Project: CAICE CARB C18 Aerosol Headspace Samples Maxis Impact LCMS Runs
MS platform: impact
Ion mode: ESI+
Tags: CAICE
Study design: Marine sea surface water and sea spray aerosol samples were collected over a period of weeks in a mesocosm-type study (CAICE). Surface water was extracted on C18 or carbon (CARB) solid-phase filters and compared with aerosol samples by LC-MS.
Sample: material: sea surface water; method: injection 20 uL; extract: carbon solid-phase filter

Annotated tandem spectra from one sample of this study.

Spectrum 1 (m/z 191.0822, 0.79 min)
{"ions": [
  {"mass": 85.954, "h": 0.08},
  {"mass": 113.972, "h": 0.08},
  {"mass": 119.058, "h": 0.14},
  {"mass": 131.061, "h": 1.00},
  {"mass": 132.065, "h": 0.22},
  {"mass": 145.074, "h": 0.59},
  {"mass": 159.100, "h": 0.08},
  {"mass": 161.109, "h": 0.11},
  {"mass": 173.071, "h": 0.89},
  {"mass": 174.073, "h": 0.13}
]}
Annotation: Procodazole, O=C(O)CCc1nc2ccccc2[nH]1; C10H10N2O2, [M+H]+. No standard was run. Class: Benzimidazoles.
Assigned peaks: 119.058 = C7H7N2+ (piece *c1nc2ccccc2[nH]1) | 131.061 = C8H7N2+ (piece *Cc1nc2ccccc2[nH]1) | 145.074 = C9H9N2+ (CH2O2 lost) | 173.071 = C10H9N2O+ (H2O lost)
Ranked candidates for C10H10N2O2 [M+H]+: Procodazole, O=C(O)CCc1nc2ccccc2[nH]1: 0.96 | not listed: 0.04

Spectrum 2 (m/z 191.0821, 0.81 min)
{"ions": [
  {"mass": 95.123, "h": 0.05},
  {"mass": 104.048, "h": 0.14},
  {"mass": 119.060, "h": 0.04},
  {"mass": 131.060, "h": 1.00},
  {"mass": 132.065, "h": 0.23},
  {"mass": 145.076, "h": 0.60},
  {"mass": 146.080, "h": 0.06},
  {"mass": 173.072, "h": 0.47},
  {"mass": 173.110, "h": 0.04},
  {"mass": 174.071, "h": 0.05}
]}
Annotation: Procodazole, O=C(O)CCc1nc2ccccc2[nH]1; C10H10N2O2, [M+H]+. No standard was run. Class: Benzimidazoles.
Assigned peaks: 104.048 = C7H6N+ (C3H5NO2 lost) | 119.060 = C7H7N2+ (piece *c1nc2ccccc2[nH]1) | 131.060 = C8H7N2+ (piece *Cc1nc2ccccc2[nH]1) | 145.076 = C9H9N2+ (CH2O2 lost) | 173.072 = C10H9N2O+ (H2O lost)
Ranked candidates for C10H10N2O2 [M+H]+: Procodazole, O=C(O)CCc1nc2ccccc2[nH]1: 0.99 | not listed: 0.01

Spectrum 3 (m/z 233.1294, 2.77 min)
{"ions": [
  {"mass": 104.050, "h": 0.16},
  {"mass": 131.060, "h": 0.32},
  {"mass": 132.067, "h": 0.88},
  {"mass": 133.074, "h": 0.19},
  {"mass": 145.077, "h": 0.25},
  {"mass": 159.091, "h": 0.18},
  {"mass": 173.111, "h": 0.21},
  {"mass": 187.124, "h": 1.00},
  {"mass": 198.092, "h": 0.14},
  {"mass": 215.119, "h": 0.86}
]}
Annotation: C13H17N2O2+; most likely C13H16N2O2 as [M+H]+. No structure assigned. Class: Benzimidazoles.
Assigned peaks: 104.050 = C7H6N+ (C6H11NO2 lost) | 131.060 = C8H7N2+ (C5H10O2 lost) | 145.077 = C9H9N2+ (C4H8O2 lost) | 159.091 = C10H11N2+ (C3H6O2 lost) | 187.124 = C12H15N2+ (CH2O2 lost) | 198.092 = C13H12NO+ (H2O + NH3 lost) | 215.119 = C13H15N2O+ (H2O lost)
Ranked candidates for C13H16N2O2 [M+H]+: Pirmagrel, O=C(O)CCCCCc1cccc2cncn12: 0.29 | 4-(1H-benzimidazol-2-yl)-3,3-dimethylbutanoic acid, CC(C)(CC(=O)O)Cc1nc2ccccc2[nH]1: 0.06 | 6-(1H-benzimidazol-2-yl)hexanoic acid, O=C(O)CCCCCc1nc2ccccc2[nH]1: 0.06 | not listed: 0.59

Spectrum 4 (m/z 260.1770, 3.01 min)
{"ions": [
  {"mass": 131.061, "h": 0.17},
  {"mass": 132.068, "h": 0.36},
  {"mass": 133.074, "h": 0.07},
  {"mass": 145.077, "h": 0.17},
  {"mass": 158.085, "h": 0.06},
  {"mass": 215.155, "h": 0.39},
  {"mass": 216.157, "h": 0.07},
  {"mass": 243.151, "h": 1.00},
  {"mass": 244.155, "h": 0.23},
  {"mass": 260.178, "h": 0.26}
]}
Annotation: C15H22N3O+; most likely C15H21N3O as [M+H]+. No structure assigned.
Assigned peaks: 131.061 = C8H7N2+ (C7H15NO lost) | 145.077 = C9H9N2+ (C6H13NO lost) | 215.155 = C14H19N2+ (CH3NO lost) | 243.151 = C15H19N2O+ (NH3 lost) | 260.178 = C15H22N3O+ precursor
Ranked candidates for C15H21N3O [M+H]+: NC(=O)CCCCCCCc1nc2ccccc2[nH]1 (in silico): 0.18 | not listed: 0.82

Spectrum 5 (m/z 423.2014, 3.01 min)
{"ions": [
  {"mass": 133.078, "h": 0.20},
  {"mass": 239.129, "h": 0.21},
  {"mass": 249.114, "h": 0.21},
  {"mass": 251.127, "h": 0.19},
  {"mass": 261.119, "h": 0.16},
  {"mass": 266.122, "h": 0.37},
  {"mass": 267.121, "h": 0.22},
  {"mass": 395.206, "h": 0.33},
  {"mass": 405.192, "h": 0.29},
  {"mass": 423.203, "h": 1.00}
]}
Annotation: C24H25F2N4O+ fits the precursor and fragments; [M+H]+ of C24H24F2N4O. Structure not assigned.
Assigned peaks: 133.078 = C5H10FN2O+ | 261.119 = C15H15F2N2+ (C9H10N2O lost) | 395.206 = C23H25F2N4+ (CO lost) | 405.192 = C24H23F2N4+ (H2O lost) | 423.203 = C24H25F2N4O+ precursor

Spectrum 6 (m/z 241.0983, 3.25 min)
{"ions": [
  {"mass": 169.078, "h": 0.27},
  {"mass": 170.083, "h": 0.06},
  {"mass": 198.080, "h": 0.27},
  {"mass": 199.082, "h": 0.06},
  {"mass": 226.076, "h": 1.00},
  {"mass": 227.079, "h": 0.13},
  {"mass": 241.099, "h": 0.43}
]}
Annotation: C14H13N2O2+; most likely C14H12N2O2 as [M+H]+. No structure assigned.
Assigned peaks: 169.078 = C11H9N2+ (C3H4O2 lost) | 241.099 = C14H13N2O2+ precursor
Ranked candidates for C14H12N2O2 [M+H]+: 2-(1H-benzimidazol-2-yl)-6-methoxyphenol, COc1cccc(-c2nc3ccccc3[nH]2)c1O: 0.22 | 4-(1H-benzimidazol-2-yl)-2-methoxyphenol, COc1cc(-c2nc3ccccc3[nH]2)ccc1O: 0.12 | not listed: 0.66

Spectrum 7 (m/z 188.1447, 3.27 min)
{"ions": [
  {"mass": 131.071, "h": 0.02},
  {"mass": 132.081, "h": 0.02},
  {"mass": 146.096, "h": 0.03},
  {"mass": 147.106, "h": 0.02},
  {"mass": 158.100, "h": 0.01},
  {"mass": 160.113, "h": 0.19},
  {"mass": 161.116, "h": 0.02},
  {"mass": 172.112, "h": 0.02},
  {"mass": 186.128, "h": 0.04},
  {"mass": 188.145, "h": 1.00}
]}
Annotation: C13H18N+; most likely C13H17N as [M+H]+. No structure assigned.
Assigned peaks: 132.081 = C9H10N+ (C4H8 lost) | 146.096 = C10H12N+ (C3H6 lost) | 160.113 = C11H14N+ (C2H4 lost) | 172.112 = C12H14N+ (CH4 lost) | 188.145 = C13H18N+ precursor
Ranked candidates for C13H17N [M+H]+: 9-methyl-2,3,5,6,7,8-hexahydro-1H-cyclopenta[b]quinoline, Cc1c2c(nc3c1CCC3)CCCC2: 0.13 | 1,2,3,4,5,6,7,8-octahydroacridine, c1c2c(nc3c1CCCC3)CCCC2: 0.13 | 7-methyl-1-azatricyclo[7.3.1.05,13]trideca-5,7,9(13)-triene, Cc1cc2c3c(c1)CCCN3CCC2: 0.05 | not listed: 0.69

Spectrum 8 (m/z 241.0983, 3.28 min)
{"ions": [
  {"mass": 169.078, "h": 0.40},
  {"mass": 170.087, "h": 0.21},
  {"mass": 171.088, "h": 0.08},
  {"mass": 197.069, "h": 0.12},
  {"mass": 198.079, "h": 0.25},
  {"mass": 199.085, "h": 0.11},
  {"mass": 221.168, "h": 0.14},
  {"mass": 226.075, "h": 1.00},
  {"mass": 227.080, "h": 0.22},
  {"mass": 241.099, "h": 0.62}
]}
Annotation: C14H13N2O2+; most likely C14H12N2O2 as [M+H]+. No structure assigned.
Assigned peaks: 169.078 = C11H9N2+ (C3H4O2 lost) | 241.099 = C14H13N2O2+ precursor
Ranked candidates for C14H12N2O2 [M+H]+: 2-(1H-benzimidazol-2-yl)-6-methoxyphenol, COc1cccc(-c2nc3ccccc3[nH]2)c1O: 0.22 | 4-(1H-benzimidazol-2-yl)-2-methoxyphenol, COc1cc(-c2nc3ccccc3[nH]2)ccc1O: 0.12 | not listed: 0.66

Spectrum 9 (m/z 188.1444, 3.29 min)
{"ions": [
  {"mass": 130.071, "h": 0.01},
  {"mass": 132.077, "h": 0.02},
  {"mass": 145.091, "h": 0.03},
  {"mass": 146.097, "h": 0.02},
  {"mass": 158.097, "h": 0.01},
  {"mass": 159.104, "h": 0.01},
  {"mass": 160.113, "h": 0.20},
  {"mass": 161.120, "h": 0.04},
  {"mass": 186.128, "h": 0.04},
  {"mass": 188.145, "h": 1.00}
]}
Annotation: C13H18N+; most likely C13H17N as [M+H]+. No structure assigned.
Assigned peaks: 146.097 = C10H12N+ (C3H6 lost) | 158.097 = C11H12N+ (C2H6 lost) | 160.113 = C11H14N+ (C2H4 lost) | 188.145 = C13H18N+ precursor
Ranked candidates for C13H17N [M+H]+: 9-methyl-2,3,5,6,7,8-hexahydro-1H-cyclopenta[b]quinoline, Cc1c2c(nc3c1CCC3)CCCC2: 0.12 | 1,2,3,4,5,6,7,8-octahydroacridine, c1c2c(nc3c1CCCC3)CCCC2: 0.12 | 7-methyl-1-azatricyclo[7.3.1.05,13]trideca-5,7,9(13)-triene, Cc1cc2c3c(c1)CCCN3CCC2: 0.05 | not listed: 0.71

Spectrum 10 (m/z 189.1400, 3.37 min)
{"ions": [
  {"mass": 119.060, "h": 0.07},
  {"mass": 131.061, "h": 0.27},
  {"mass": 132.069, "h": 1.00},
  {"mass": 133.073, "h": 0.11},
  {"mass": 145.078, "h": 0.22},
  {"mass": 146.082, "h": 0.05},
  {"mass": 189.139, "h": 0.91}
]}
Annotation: C12H17N2+; most likely C12H16N2 as [M+H]+. No structure assigned.
Assigned peaks: 119.060 = C7H7N2+ (C5H10 lost) | 131.061 = C8H7N2+ (C4H10 lost) | 145.078 = C9H9N2+ (C3H8 lost) | 189.139 = C12H17N2+ precursor
Ranked candidates for C12H16N2 [M+H]+: 2-pentyl-1H-benzimidazole, CCCCCc1nc2ccccc2[nH]1: 0.30 | 2-(3-methylbutyl)-1H-benzimidazole, CC(C)CCc1nc2ccccc2[nH]1: 0.06 | not listed: 0.64

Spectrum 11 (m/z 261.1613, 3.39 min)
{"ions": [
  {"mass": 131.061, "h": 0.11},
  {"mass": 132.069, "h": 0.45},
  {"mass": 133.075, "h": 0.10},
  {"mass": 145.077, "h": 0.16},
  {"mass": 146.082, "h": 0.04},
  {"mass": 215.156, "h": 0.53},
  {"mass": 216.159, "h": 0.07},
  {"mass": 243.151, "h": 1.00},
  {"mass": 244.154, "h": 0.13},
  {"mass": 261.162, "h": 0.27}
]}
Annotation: C15H21N2O2+; most likely C15H20N2O2 as [M+H]+. No structure assigned.
Assigned peaks: 131.061 = C8H7N2+ (C7H14O2 lost) | 145.077 = C9H9N2+ (C6H12O2 lost) | 215.156 = C14H19N2+ (CH2O2 lost) | 243.151 = C15H19N2O+ (H2O lost) | 261.162 = C15H21N2O2+ precursor
Ranked candidates for C15H20N2O2 [M+H]+: O=C(O)CCCCCCCc1nc2ccccc2[nH]1 (in silico): 0.21 | not listed: 0.79

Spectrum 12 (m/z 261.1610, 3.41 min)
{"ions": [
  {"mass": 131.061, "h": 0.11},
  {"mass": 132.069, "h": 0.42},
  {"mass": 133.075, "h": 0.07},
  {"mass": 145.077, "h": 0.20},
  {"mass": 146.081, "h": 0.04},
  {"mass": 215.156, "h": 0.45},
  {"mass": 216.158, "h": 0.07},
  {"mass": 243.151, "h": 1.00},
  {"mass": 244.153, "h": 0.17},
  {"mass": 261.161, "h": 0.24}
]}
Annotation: C15H21N2O2+; most likely C15H20N2O2 as [M+H]+. No structure assigned.
Assigned peaks: 131.061 = C8H7N2+ (C7H14O2 lost) | 145.077 = C9H9N2+ (C6H12O2 lost) | 215.156 = C14H19N2+ (CH2O2 lost) | 243.151 = C15H19N2O+ (H2O lost) | 261.161 = C15H21N2O2+ precursor
Ranked candidates for C15H20N2O2 [M+H]+: O=C(O)CCCCCCCc1nc2ccccc2[nH]1 (in silico): 0.21 | not listed: 0.79

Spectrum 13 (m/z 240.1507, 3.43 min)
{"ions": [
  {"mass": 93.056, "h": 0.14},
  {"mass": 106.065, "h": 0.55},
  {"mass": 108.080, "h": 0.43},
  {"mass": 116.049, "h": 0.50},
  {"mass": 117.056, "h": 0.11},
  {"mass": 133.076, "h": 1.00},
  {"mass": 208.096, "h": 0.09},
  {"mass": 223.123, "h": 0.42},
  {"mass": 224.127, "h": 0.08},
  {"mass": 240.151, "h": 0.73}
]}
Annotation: Neutral formula C15H17N3 ([M+H]+); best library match Ditolylguanidine, SMILES Cc1ccccc1N=C(N)Nc1ccccc1C. Class: Benzenoids / Benzene and substituted derivatives.
Assigned peaks: 106.065 = C7H8N+ (piece *Nc1ccccc1C) | 108.080 = C7H10N+ (piece *Nc1ccccc1C) | 116.049 = C8H6N+ (C7H12N2 lost) | 133.076 = C8H9N2+ (piece *C(N)=Nc1ccccc1C) | 223.123 = C15H15N2+ (NH3 lost) | 240.151 = C15H18N3+ precursor

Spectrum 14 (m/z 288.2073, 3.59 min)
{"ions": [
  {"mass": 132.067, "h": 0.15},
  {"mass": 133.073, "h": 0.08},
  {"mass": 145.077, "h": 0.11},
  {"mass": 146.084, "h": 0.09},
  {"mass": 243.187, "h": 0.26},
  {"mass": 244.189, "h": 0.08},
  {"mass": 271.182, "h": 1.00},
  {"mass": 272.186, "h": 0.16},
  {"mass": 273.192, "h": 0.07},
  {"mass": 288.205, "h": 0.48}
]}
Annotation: C17H26N3O+; most likely C17H25N3O as [M+H]+. No structure assigned.
Assigned peaks: 145.077 = C9H9N2+ (C8H17NO lost) | 243.187 = C16H23N2+ (CH3NO lost) | 271.182 = C17H23N2O+ (NH3 lost) | 288.205 = C17H26N3O+ precursor
Ranked candidates for C17H25N3O [M+H]+: NC(=O)CCCCCCCCCc1nc2ccccc2[nH]1 (in silico): 0.14 | not listed: 0.86

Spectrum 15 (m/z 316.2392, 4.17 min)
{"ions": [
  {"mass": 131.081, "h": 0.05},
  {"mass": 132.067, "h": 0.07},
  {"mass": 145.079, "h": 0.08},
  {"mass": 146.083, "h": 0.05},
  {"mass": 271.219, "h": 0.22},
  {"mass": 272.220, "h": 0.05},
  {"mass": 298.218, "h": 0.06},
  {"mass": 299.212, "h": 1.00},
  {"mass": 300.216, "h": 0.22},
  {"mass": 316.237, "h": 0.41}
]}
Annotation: C19H30N3O+; most likely C19H29N3O as [M+H]+. No structure assigned.
Assigned peaks: 271.219 = C18H27N2+ (CH3NO lost) | 299.212 = C19H27N2O+ (NH3 lost) | 316.237 = C19H30N3O+ precursor
Ranked candidates for C19H29N3O [M+H]+: NC(=O)CCCCCCCCCCCc1nc2ccccc2[nH]1 (in silico): 0.21 | not listed: 0.79

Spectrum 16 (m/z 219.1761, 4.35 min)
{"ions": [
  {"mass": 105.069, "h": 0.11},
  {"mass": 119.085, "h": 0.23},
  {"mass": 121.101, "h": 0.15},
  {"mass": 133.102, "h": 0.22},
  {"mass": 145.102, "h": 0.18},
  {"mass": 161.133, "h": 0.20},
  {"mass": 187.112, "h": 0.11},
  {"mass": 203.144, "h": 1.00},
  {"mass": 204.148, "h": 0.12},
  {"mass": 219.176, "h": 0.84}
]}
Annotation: Ion formula C15H23O+; adduct and structure open.
Assigned peaks: 105.069 = C8H9+ (C7H14O lost) | 119.085 = C9H11+ (C6H12O lost) | 121.101 = C9H13+ (C6H10O lost) | 133.102 = C10H13+ (C5H10O lost) | 145.102 = C11H13+ (C4H10O lost) | 161.133 = C12H17+ (C3H6O lost) | 203.144 = C14H19O+ (CH4 lost) | 219.176 = C15H23O+ precursor

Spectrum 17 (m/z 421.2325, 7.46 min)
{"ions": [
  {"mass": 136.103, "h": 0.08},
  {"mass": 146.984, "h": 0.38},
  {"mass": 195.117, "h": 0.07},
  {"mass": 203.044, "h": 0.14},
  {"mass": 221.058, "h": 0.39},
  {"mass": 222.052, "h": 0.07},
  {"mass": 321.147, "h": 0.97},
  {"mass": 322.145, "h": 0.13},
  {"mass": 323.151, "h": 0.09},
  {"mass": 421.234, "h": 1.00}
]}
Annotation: [M+Na]+ of C18H39O7P. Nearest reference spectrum Tri(butoxyethyl)phosphate, C(CC)COCCOP(=O)(OCCOCCCC)OCCOCCCC; the fit is partial, so an isomer is as likely. Belongs to Organic phosphoric acids and derivatives.
Assigned peaks: 203.044 = C6H13NaO4P+ | 321.147 = C12H27NaO6P+ (C6H12O lost) | 421.234 = C18H39NaO7P+ precursor

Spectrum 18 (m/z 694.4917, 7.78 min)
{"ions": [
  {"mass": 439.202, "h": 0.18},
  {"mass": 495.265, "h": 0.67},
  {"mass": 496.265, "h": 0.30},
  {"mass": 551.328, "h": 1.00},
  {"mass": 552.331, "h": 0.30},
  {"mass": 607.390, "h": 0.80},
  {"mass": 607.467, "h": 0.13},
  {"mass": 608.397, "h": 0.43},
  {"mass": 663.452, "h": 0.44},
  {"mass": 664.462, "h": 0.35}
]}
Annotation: Unassigned.

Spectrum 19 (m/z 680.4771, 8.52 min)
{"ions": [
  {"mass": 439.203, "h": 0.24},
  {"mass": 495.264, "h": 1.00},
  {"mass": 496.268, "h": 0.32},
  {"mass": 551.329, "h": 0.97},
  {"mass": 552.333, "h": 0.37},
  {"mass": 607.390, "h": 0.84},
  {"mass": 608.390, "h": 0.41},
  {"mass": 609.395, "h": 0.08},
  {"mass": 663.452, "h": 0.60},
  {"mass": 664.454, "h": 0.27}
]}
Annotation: Ion formula C42H67NO4P+; adduct and structure open. Class: Organic phosphoric acids and derivatives.
Assigned peaks: 439.203 = C26H32O4P+ | 495.264 = C30H40O4P+ (C12H27N lost) | 551.329 = C34H48O4P+ (C8H19N lost) | 607.390 = C38H56O4P+ (C4H11N lost) | 663.452 = C42H64O4P+ (NH3 lost)

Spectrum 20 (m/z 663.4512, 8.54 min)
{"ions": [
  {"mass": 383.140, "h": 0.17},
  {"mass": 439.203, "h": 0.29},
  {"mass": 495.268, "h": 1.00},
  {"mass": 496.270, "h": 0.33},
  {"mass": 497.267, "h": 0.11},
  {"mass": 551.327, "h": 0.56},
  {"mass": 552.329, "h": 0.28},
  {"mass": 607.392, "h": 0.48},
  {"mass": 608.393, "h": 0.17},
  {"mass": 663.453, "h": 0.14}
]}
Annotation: Neutral formula C42H63O4P ([M+H]+); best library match Tris(2,4-di-tert-butylphenyl)phosphate, SMILES CC(C)(C)c1ccc(OP(=O)(Oc2ccc(C(C)(C)C)cc2C(C)(C)C)Oc2ccc(C(C)(C)C)cc2C(C)(C)C)c(C(C)(C)C)c1. (Organic phosphoric acids and derivatives) Co-elutes with 19, which gives this ion as a fragment: possibly formed in the source.
Assigned peaks: 383.140 = C22H24O4P+ | 439.203 = C26H32O4P+ | 495.268 = C30H40O4P+ (C12H24 lost) | 551.327 = C34H48O4P+ (C8H16 lost) | 607.392 = C38H56O4P+ (C4H8 lost) | 663.453 = C42H64O4P+ precursor

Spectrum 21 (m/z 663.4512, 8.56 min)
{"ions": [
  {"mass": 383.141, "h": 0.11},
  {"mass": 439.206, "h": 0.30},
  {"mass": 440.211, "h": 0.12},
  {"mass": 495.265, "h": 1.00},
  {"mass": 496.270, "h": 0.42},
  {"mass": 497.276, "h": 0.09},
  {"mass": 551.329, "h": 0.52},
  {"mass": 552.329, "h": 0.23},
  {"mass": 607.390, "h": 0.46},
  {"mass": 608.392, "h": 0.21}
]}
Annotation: [M+H]+, C42H63O4P, CC(C)(C)c1ccc(OP(=O)(Oc2ccc(C(C)(C)C)cc2C(C)(C)C)Oc2ccc(C(C)(C)C)cc2C(C)(C)C)c(C(C)(C)C)c1, Tris(2,4-di-tert-butylphenyl)phosphate [level 2]. Compound class: Organic acids and derivatives > Organic phosphoric acids and derivatives. Possibly an in-source product of 19.
Assigned peaks: 383.141 = C22H24O4P+ | 439.206 = C26H32O4P+ | 495.265 = C30H40O4P+ (C12H24 lost) | 497.276 = C30H42O4P+ (C12H22 lost) | 551.329 = C34H48O4P+ (C8H16 lost) | 607.390 = C38H56O4P+ (C4H8 lost)

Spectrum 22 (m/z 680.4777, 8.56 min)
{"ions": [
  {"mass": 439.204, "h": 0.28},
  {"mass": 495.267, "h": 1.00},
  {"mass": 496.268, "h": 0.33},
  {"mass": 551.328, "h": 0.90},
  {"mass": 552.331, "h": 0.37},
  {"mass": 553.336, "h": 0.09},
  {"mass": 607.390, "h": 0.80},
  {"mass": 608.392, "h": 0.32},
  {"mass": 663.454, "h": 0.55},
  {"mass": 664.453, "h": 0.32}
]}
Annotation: Ion formula C42H67NO4P+; adduct and structure open. Class: Organic phosphoric acids and derivatives.
Assigned peaks: 439.204 = C26H32O4P+ | 495.267 = C30H40O4P+ (C12H27N lost) | 551.328 = C34H48O4P+ (C8H19N lost) | 607.390 = C38H56O4P+ (C4H11N lost) | 663.454 = C42H64O4P+ (NH3 lost) | 664.453 = C41H63NO4P+ (CH4 lost)

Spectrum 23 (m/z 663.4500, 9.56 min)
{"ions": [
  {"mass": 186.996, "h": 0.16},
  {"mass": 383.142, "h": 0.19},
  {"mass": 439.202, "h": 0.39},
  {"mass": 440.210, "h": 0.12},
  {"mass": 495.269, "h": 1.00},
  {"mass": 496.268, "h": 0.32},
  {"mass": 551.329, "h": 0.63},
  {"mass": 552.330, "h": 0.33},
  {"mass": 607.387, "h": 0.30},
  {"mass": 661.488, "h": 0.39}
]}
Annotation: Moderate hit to Tris(2,4-di-tert-butylphenyl)phosphate, CC(C)(C)c1ccc(OP(=O)(Oc2ccc(C(C)(C)C)cc2C(C)(C)C)Oc2ccc(C(C)(C)C)cc2C(C)(C)C)c(C(C)(C)C)c1; C42H63O4P as [M+H]+. The formula is firmer than the structure. Class: Organic acids and derivatives / Organic phosphoric acids and derivatives.
Assigned peaks: 383.142 = C22H24O4P+ | 439.202 = C26H32O4P+ | 495.269 = C30H40O4P+ (C12H24 lost) | 551.329 = C34H48O4P+ (C8H16 lost) | 607.387 = C38H56O4P+ (C4H8 lost)
